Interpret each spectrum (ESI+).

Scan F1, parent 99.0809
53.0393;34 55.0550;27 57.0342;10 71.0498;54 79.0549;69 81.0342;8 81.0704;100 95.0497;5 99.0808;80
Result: Composition C6H11O+; not identified further. It comes off at 1 s.
Assigned peaks: m/z 99.0808 C6H11O+ precursor; m/z 81.0704 C6H9+ (loss of H2O); m/z 71.0498 C4H7O+ (loss of C2H4); m/z 57.0342 C3H5O+ (loss of C3H6); m/z 55.0550 C4H7+ (loss of C2H4O); m/z 53.0393 C4H5+ (loss of C2H6O)

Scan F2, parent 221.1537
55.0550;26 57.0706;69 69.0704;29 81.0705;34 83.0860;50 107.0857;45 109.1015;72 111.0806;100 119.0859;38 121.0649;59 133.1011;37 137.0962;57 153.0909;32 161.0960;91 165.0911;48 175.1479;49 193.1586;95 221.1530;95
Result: Composition C14H21O2+; not identified further. It comes off at 1 s.
Assigned peaks: m/z 221.1530 C14H21O2+ precursor; m/z 193.1586 C13H21O+ (loss of CO); m/z 175.1479 C13H19+ (loss of CH2O2); m/z 165.0911 C10H13O2+ (loss of C4H8); m/z 161.0960 C11H13O+ (loss of C3H8O); m/z 153.0909 C9H13O2+ (loss of C5H8); m/z 137.0962 C9H13O+ (loss of C5H8O); m/z 133.1011 C10H13+ (loss of C4H8O2); m/z 121.0649 C8H9O+ (loss of C6H12O); m/z 119.0859 C9H11+ (loss of C5H10O2); m/z 111.0806 C7H11O+ (loss of C7H10O); m/z 109.1015 C8H13+ (loss of C6H8O2); m/z 107.0857 C8H11+ (loss of C6H10O2); m/z 83.0860 C6H11+ (loss of C8H10O2); m/z 81.0705 C6H9+ (loss of C8H12O2); m/z 69.0704 C5H9+ (loss of C9H12O2); m/z 57.0706 C4H9+ (loss of C10H12O2); m/z 55.0550 C4H7+ (loss of C10H14O2)

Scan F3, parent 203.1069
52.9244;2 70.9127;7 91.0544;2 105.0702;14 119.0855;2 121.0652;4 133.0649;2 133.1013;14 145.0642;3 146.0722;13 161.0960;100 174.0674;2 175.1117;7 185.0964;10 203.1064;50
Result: Composition C13H15O2+; not identified further. It comes off at 2 s.
Assigned peaks: m/z 203.1064 C13H15O2+ precursor; m/z 185.0964 C13H13O+ (loss of H2O); m/z 175.1117 C12H15O+ (loss of CO); m/z 161.0960 C11H13O+ (loss of C2H2O); m/z 146.0722 C10H10O+•; m/z 133.1013 C10H13+ (loss of C3H2O2); m/z 121.0652 C8H9O+ (loss of C5H6O); m/z 105.0702 C8H9+ (loss of C5H6O2)

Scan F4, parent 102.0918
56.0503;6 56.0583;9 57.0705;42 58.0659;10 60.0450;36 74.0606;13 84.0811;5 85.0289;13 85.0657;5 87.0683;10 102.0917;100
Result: Composition C5H12NO+; not identified further. It comes off at 3 s.
Assigned peaks: m/z 102.0917 C5H12NO+ precursor; m/z 85.0657 C5H9O+ (loss of NH3); m/z 84.0811 C5H10N+ (loss of H2O); m/z 74.0606 C3H8NO+ (loss of C2H4); m/z 60.0450 C2H6NO+ (loss of C3H6); m/z 58.0659 C3H8N+ (loss of C2H4O); m/z 57.0705 C4H9+ (loss of CH3NO); m/z 56.0503 C3H6N+ (loss of C2H6O)

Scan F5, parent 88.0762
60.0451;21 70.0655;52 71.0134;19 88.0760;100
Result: C4H10NO+; most likely C4H9NO as [M+H]+. No structure assigned. It comes off at 8 s.
Possible structures for C4H9NO [M+H]+ (probability): 2-(1-Aziridinyl)ethanol, OCCN1CC1, p=0.32; pyrrolidin-3-ol, OC1CCNC1, p=0.06; 3-aminobutan-2-one, CC(=O)C(C)N, p=0.05; not listed, p=0.57
Assigned peaks: m/z 88.0760 C4H10NO+ precursor; m/z 70.0655 C4H8N+ (loss of H2O); m/z 60.0451 C2H6NO+ (loss of C2H4)

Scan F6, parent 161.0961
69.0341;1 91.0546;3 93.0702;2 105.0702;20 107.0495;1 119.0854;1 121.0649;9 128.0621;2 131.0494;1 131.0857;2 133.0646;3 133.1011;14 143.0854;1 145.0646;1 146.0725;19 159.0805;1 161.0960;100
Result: Composition C11H13O+; not identified further. It comes off at 11 s.
Assigned peaks: m/z 161.0960 C11H13O+ precursor; m/z 146.0725 C10H10O+•; m/z 145.0646 C10H9O+ (loss of CH4); m/z 143.0854 C11H11+ (loss of H2O); m/z 133.1011 C10H13+ (loss of CO); m/z 133.0646 C9H9O+ (loss of C2H4); m/z 131.0857 C10H11+ (loss of CH2O); m/z 131.0494 C9H7O+ (loss of C2H6); m/z 128.0621 C10H8+•; m/z 121.0649 C8H9O+ (loss of C3H4); m/z 105.0702 C8H9+ (loss of C3H4O); m/z 93.0702 C7H9+ (loss of C4H4O); m/z 91.0546 C7H7+ (loss of C4H6O)

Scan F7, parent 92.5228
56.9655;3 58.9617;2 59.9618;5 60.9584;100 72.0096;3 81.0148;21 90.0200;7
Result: Unassigned. It comes off at 20 s.

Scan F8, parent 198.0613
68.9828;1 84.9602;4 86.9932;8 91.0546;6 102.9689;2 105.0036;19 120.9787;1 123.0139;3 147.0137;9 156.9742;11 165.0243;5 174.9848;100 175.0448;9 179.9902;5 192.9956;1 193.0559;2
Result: Unknown. It comes off at 43 s.

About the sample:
Acquired on: Q Exactive Plus
Setting: city: Ladera Ranch
Material: backyard soil
State: CA
Extract: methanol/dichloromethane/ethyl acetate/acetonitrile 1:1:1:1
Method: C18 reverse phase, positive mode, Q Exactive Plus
Project: Universtiy of Oklahoma USA soils 2019
Keywords: soil, citizen science
Repository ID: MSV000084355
